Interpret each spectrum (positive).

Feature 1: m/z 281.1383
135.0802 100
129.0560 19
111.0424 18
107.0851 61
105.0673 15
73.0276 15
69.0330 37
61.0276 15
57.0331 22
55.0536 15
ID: Fragment formulas: 135.0802 C9H11O+, 111.0424 C6H7O2+, 107.0851 C8H11+, 69.0330 C4H5O+, 61.0276 C2H5O2+, 57.0331 C3H5O+. Ion formula C15H21O5+; adduct and structure open. Estimated probability 1.00. RT = 14.4 min.
Possible structures for C15H22O6 [M+H-H2O]+ (probability): Cc1ccc(C2OC(CO)C(O)C(C(O)CO)O2)cc1C 0.18; Cc1ccc(C2OCC(O)C(C(O)C(O)CO)O2)cc1C 0.08; other 0.74

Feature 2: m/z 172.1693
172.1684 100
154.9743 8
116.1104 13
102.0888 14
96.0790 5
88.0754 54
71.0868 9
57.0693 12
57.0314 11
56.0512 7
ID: Main product ions: 88.0754 C4H10NO+, 57.0693 C4H9+. Ion C10H22NO+, likely [M+H]+ of C10H21NO; structure open. Estimated probability 0.98. RT = 14.4 min.
Possible structures for C10H21NO [M+H]+ (probability): Decanamide, CCCCCCCCCC(N)=O 0.32; 4-hexylmorpholine, CCCCCCN1CCOCC1 0.06; other 0.62

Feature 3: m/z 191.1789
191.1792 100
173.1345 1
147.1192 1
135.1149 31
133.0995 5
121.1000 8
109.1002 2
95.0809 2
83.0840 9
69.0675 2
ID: Fragment formulas: 135.1149 C10H15+, 133.0995 C10H13+, 121.1000 C9H13+, 109.1002 C8H13+, 83.0840 C6H11+. Ion formula C14H23+; adduct and structure open. Estimated probability 1.00. RT = 14.7 min

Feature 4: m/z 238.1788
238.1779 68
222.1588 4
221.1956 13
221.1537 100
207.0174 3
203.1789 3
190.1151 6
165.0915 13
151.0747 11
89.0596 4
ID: Assigned ions: 221.1537 C14H21O2+, 165.0915 C10H13O2+, 151.0747 C9H11O2+. Ion formula C14H24NO2+; adduct and structure open. Estimated probability 0.99. RT = 14.8 min

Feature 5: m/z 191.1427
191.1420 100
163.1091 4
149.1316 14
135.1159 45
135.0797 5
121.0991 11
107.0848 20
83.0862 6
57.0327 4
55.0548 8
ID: Fragments: 149.1316 C11H17+, 135.1159 C10H15+, 107.0848 C8H11+. Ion C13H19O+, likely [M+H]+ of C13H18O; structure open. Estimated probability 0.93. RT = 14.9 min.
Possible structures for C13H18O [M+H]+ (probability): Damascenone, CC=CC(=O)C1=C(C)C=CCC1(C)C 0.47; C=CC=CC1C(=C)CC(=O)CC1(C)C 0.13; other 0.40

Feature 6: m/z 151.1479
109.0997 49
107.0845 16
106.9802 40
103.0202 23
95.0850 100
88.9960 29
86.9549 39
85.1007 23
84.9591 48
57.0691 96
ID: Ion formula C11H19+; adduct and structure open. Estimated probability 0.96. RT = 14.9 min

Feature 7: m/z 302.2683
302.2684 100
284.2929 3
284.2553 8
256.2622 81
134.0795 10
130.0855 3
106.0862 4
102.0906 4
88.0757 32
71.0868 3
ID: Peaks explained: 284.2553 C17H34NO2+, 256.2622 C16H34NO+, 134.0795 C5H12NO3+, 88.0757 C4H10NO+. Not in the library, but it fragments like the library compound (CCCCCCCCCCCCNC(CO)C(=O)O) offset by +28.0313 = +C2H4. So [M+H]+ of C17H35NO3. Suggests C2H4 more (chain two carbons longer, or two methyls). The formula is firmer than the structure. RT = 15.0 min

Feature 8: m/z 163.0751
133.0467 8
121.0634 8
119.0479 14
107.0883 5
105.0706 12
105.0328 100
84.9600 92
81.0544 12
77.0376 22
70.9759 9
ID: Fragment formulas: 105.0328 C7H5O+, 77.0376 C6H5+. Ion formula C10H11O2+; adduct and structure open. Estimated probability 0.99. RT = 15.2 min.
Possible structures for C10H12O3 [M+H-H2O]+ (probability): 2-hydroxypropyl benzoate, CC(O)COC(=O)c1ccccc1 0.06; 3-hydroxypropyl benzoate, O=C(OCCCO)c1ccccc1 0.04; other 0.90

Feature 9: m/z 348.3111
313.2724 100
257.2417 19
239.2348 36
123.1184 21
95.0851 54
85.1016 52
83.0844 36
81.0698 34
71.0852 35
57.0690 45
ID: Assigned ions: 313.2724 C19H37O3+, 95.0851 C7H11+, 85.1016 C6H13+. C19H38O4, [M+NH4]+: MG 16:0 or an isomer (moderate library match). Belongs to monoacylglycerol. RT = 15.2 min

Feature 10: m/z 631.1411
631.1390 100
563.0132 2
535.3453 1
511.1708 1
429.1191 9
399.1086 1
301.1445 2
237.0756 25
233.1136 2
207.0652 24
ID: Ion C31H28NaO13+, likely [M+Na]+ of C31H28O13; structure open. This ion alone may not settle the call. Estimated probability 0.90. RT = 15.5 min

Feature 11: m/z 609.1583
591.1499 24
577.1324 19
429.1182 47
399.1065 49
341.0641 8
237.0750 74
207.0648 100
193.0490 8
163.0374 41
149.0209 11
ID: Fragments: 237.0750 C12H13O5+, 207.0648 C11H11O4+. Ion C31H29O13+, likely [M+H]+ of C31H28O13; structure open. Estimated probability 0.95. RT = 15.5 min

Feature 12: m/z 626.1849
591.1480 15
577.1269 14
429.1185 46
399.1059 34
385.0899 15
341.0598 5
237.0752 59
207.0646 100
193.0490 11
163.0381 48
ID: Fragment formulas: 237.0752 C12H13O5+, 207.0646 C11H11O4+. Ion formula C31H32NO13+; adduct and structure open. Estimated probability 0.94. RT = 15.5 min

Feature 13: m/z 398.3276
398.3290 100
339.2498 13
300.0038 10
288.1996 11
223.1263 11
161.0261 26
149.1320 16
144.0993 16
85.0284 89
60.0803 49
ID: Fragments: 149.1320 C11H17+, 85.0284 C4H5O2+, 60.0803 C3H10N+. Lipid: CAR 16:1 (C23H43NO4, [M+H]+). RT = 15.6 min

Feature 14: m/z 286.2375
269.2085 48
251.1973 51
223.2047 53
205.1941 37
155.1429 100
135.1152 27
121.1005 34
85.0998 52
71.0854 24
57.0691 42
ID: Fragment formulas: 223.2047 C15H27O+, 155.1429 C10H19O+. Ion C16H32NO3+, likely [M+NH4]+ of C16H28O3; structure open. Estimated probability 0.91. RT = 15.7 min

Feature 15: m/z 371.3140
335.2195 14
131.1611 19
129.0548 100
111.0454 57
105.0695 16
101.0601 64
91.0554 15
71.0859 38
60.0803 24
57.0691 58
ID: Peaks explained: 129.0548 C6H9O3+, 101.0601 C5H9O2+, 57.0691 C4H9+. Ion formula C22H43O4+; adduct and structure open. Estimated probability 0.98. RT = 15.7 min

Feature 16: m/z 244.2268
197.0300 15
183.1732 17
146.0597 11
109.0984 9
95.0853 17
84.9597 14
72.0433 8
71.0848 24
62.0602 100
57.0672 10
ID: Main product ions: 183.1732 C12H23O+, 95.0853 C7H11+, 71.0848 C5H11+, 62.0602 C2H8NO+. N-acylethanolamine; NAE 12:0; C14H29NO2; [M+H]+. RT = 15.8 min

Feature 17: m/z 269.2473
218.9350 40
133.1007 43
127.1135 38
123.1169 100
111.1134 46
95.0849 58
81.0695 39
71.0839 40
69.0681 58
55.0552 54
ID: Fragments: 123.1169 C9H15+, 69.0681 C5H9+. Ion formula C17H33O2+; adduct and structure open. Estimated probability 0.98. RT = 15.8 min

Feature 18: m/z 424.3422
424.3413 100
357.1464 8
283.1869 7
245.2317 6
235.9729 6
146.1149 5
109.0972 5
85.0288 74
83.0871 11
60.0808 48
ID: Main product ions: 283.1869 C16H27O4+, 85.0288 C4H5O2+, 60.0808 C3H10N+. Ion formula C25H46NO4+; adduct and structure open. Likely class: Fatty Acyls. Estimated probability 0.96. RT = 15.8 min

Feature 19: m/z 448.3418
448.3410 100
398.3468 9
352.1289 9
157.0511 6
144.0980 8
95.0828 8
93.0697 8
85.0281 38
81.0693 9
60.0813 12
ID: Fragment formulas: 93.0697 C7H9+, 85.0281 C4H5O2+, 81.0693 C6H9+, 60.0813 C3H10N+. CAR 20:4, C27H45NO4, [M+H]+; acylcarnitine by its class-specific fragments. RT = 15.8 min

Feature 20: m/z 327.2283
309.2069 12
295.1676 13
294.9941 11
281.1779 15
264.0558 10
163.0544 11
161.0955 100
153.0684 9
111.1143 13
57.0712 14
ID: Ion formula C20H32NaO2+; adduct and structure open. This ion alone may not settle the call. Estimated probability 0.95. RT = 15.9 min

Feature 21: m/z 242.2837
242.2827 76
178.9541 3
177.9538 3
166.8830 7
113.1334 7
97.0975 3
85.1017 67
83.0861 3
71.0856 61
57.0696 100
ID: Fragments: 113.1334 C8H17+, 85.1017 C6H13+, 71.0856 C5H11+, 57.0696 C4H9+. Ion formula C16H36N+; adduct and structure open. Likely class: Organonitrogen compounds. Estimated probability 1.00. RT = 15.9 min

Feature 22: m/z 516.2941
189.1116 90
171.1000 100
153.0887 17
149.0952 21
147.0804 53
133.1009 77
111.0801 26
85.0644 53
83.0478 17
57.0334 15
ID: Fragments: 189.1116 C9H17O4+, 171.1000 C9H15O3+, 147.0804 C10H11O+, 133.1009 C10H13+, 111.0801 C7H11O+, 85.0644 C5H9O+. Ion C29H42NO7+, likely [M+NH4]+ of C29H38O7; structure open. Estimated probability 0.91. RT = 16.0 min

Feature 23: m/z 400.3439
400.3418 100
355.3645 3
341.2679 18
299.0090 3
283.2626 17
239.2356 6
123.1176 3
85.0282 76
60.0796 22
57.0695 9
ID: Fragment formulas: 341.2679 C20H37O4+, 283.2626 C18H35O2+, 239.2356 C16H31O+, 85.0282 C4H5O2+, 60.0796 C3H10N+, 57.0695 C4H9+. Ion formula C23H46NO4+; adduct and structure open. Likely class: Fatty Acyls. Estimated probability 1.00. RT = 16.1 min

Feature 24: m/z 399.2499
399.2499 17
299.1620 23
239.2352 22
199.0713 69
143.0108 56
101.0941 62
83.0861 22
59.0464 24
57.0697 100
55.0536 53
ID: Fragments: 199.0713 C6H16O5P+, 101.0941 C6H13O+, 57.0697 C4H9+. Best structure, with high confidence: Tri(butoxyethyl)phosphate, CCCCOCCOP(=O)(OCCOCCCC)OCCOCCCC (C18H39O7P, [M+H]+). Likely class: Organic phosphoric acids and derivatives. Estimated probability 0.93. RT = 16.1 min.
Possible structures for C18H39O7P [M+H]+ (probability): Tri(butoxyethyl)phosphate, CCCCOCCOP(=O)(OCCOCCCC)OCCOCCCC 0.93; other 0.07

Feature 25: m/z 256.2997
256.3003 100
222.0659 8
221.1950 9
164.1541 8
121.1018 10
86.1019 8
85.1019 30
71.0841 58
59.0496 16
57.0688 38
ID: Fragments: 85.1019 C6H13+, 71.0841 C5H11+, 57.0688 C4H9+. Ion formula C17H38N+; adduct and structure open. Likely class: Organonitrogen compounds. Estimated probability 0.98. RT = 16.3 min

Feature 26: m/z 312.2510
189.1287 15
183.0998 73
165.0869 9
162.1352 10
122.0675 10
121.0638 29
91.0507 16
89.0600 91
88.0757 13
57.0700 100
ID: Peaks explained: 183.0998 C10H15O3+, 121.0638 C8H9O+, 57.0700 C4H9+. Ion C18H34NO3+, likely [M+NH4]+ of C18H30O3; structure open. Estimated probability 0.94. RT = 16.4 min.
Possible structures for C18H30O3 [M+NH4]+ (probability): NP-40, CC(C)(C)CC(C)(C)c1ccc(OCCOCCO)cc1 0.52; 2-[2-[2-(2,4,4-trimethylpentan-2-yl)phenoxy]ethoxy]ethanol, CC(C)(C)CC(C)(C)c1ccccc1OCCOCCO 0.04; other 0.44

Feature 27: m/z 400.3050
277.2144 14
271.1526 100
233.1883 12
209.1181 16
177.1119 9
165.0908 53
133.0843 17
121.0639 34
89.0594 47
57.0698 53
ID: Fragments: 271.1526 C14H23O5+, 165.0908 C10H13O2+, 121.0639 C8H9O+, 57.0698 C4H9+. Ion formula C22H42NO5+; adduct and structure open. Estimated probability 1.00. RT = 16.5 min

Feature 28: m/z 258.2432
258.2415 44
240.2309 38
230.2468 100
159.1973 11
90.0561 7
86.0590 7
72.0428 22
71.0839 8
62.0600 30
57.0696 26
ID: Fragments: 240.2309 C15H30NO+, 230.2468 C14H32NO+, 62.0600 C2H8NO+. Ion C15H32NO2+, likely [M+H]+ of C15H31NO2; structure open. Estimated probability 0.90. RT = 16.5 min.
Possible structures for C15H31NO2 [M+H]+ (probability): CCCCCCCCCCCCN(C=O)CCO (in silico) 0.20; other 0.80

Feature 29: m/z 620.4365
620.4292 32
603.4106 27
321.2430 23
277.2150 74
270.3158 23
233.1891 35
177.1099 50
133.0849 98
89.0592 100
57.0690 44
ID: Main product ions: 133.0849 C6H13O3+, 89.0592 C4H9O2+. Ion formula C32H62NO10+; adduct and structure open. Estimated probability 0.99. RT = 16.6 min

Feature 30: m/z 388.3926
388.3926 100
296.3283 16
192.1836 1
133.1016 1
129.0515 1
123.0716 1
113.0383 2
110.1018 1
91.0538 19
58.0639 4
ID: Main product ions: 296.3283 C20H42N+, 91.0538 C7H7+. [M]+ of C27H50N: N-Benzyldimethylstearyl ammonium, CCCCCCCCCCCCCCCCCC[N+](C)(C)Cc1ccccc1, or an isomer much like it. Likely class: Benzene and substituted derivatives. Estimated probability 0.94. RT = 16.7 min.
Possible structures for C27H50N [M]+ (probability): N-Benzyldimethylstearyl ammonium, CCCCCCCCCCCCCCCCCC[N+](C)(C)Cc1ccccc1 0.94; other 0.06

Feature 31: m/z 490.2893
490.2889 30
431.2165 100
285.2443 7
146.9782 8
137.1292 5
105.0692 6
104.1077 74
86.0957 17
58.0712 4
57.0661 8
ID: Neutral losses: C3H9N (trimethylamine) to 431.2165. Diagnostic: 104.1077 choline. C22H46NO7P, [M+Na]+: LPC 14:0 or an isomer (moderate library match). RT = 16.7 min

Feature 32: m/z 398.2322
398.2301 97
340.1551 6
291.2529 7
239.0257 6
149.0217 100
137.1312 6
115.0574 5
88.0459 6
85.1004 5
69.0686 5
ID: Peaks explained: 340.1551 C20H22NO4+, 149.0217 C8H5O3+, 137.1312 C10H17+. Ion formula C24H32NO4+; adduct and structure open. Likely class: Benzene and substituted derivatives. Estimated probability 0.99. RT = 16.8 min

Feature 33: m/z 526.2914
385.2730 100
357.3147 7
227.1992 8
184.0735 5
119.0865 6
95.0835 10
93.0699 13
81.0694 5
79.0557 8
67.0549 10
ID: Assigned ions: 357.3147 C25H41O+, 227.1992 C14H27O2+, 93.0699 C7H9+, 67.0549 C5H7+. lysophosphatidylethanolamine; LPE 22:6; C27H44NO7P; [M+H]+. RT = 17.0 min

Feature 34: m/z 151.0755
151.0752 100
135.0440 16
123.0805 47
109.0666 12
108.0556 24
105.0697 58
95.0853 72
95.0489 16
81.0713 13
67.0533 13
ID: Ion formula C9H11O2+; adduct and structure open. Estimated probability 1.00. RT = 17.3 min.
Possible structures for C9H10O2 [M+H]+ (probability): 2-Ethyl-4-(2-furanyl)-2-propenal, CCC(C=O)=Cc1ccco1 0.12; 2-methyl-3-(3-methylfuran-2-yl)prop-2-enal, CC(C=O)=Cc1occc1C 0.06; other 0.82

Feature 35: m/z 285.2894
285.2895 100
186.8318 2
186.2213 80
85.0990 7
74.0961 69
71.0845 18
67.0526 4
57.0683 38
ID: Peaks explained: 186.2213 C12H28N+, 74.0961 C4H12N+, 71.0845 C5H11+, 57.0683 C4H9+. Ion C17H37N2O+, likely [M+H]+ of C17H36N2O; structure open. Estimated probability 1.00. RT = 17.5 min.
Possible structures for C17H36N2O [M+H]+ (probability): 1-butyl-3-dodecylurea, CCCCCCCCCCCCNC(=O)NCCCC 0.19; other 0.81

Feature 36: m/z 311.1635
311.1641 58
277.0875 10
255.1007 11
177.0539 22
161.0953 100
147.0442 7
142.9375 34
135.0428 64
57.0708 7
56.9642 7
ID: Fragments: 177.0539 C10H9O3+, 161.0953 C11H13O+, 135.0428 C8H7O2+. Best structure, with high confidence: Avobenzone, COc1ccc(C(=O)CC(=O)c2ccc(C(C)(C)C)cc2)cc1 (C20H22O3, [M+H]+). Likely class: Linear 1,3-diarylpropanoids. Estimated probability 0.93. RT = 17.5 min.
Possible structures for C20H22O3 [M+H]+ (probability): Avobenzone, COc1ccc(C(=O)CC(=O)c2ccc(C(C)(C)C)cc2)cc1 0.93; other 0.07

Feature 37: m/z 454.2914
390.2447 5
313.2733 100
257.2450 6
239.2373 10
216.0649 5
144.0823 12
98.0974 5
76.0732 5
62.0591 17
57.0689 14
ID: Level 3: LPE 16:0 | C21H44NO7P | [M+H]+. RT = 17.5 min

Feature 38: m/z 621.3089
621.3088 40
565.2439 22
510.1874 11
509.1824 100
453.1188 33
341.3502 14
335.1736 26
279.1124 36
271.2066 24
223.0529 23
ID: Assigned ions: 565.2439 C29H43O7P2+, 509.1824 C25H35O7P2+, 453.1188 C21H27O7P2+, 271.2066 C19H27O+. Ion C33H51O7P2+, likely [M+H]+ of C33H50O7P2; structure open. Estimated probability 0.91. RT = 17.5 min.
Possible structures for C33H50O7P2 [M+H]+ (probability): CC(C)(C)c1ccc(OP2OCC3(CO2)COP(=O)(Oc2ccc(C(C)(C)C)cc2C(C)(C)C)OC3)c(C(C)(C)C)c1 0.30; CC(C)(C)c1ccc(OP2(=O)OCC3(CO2)COP(=O)(c2ccc(C(C)(C)C)cc2C(C)(C)C)OC3)c(C(C)(C)C)c1 (in silico) 0.04; other 0.66

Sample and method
Sample origin: Mus musculus
Mass spectrometer: 6545 Q-TOF LC/MS
Latitude and longitude as deposited: 40.00 N, 83.02 W
Health: ARDS model
Extract: chloroform-methanol-water (1:3:1)
Material: bronchoalveolar lavage fluid
Treatment: LPS ARDS plus IL10 engineered EVs
Study: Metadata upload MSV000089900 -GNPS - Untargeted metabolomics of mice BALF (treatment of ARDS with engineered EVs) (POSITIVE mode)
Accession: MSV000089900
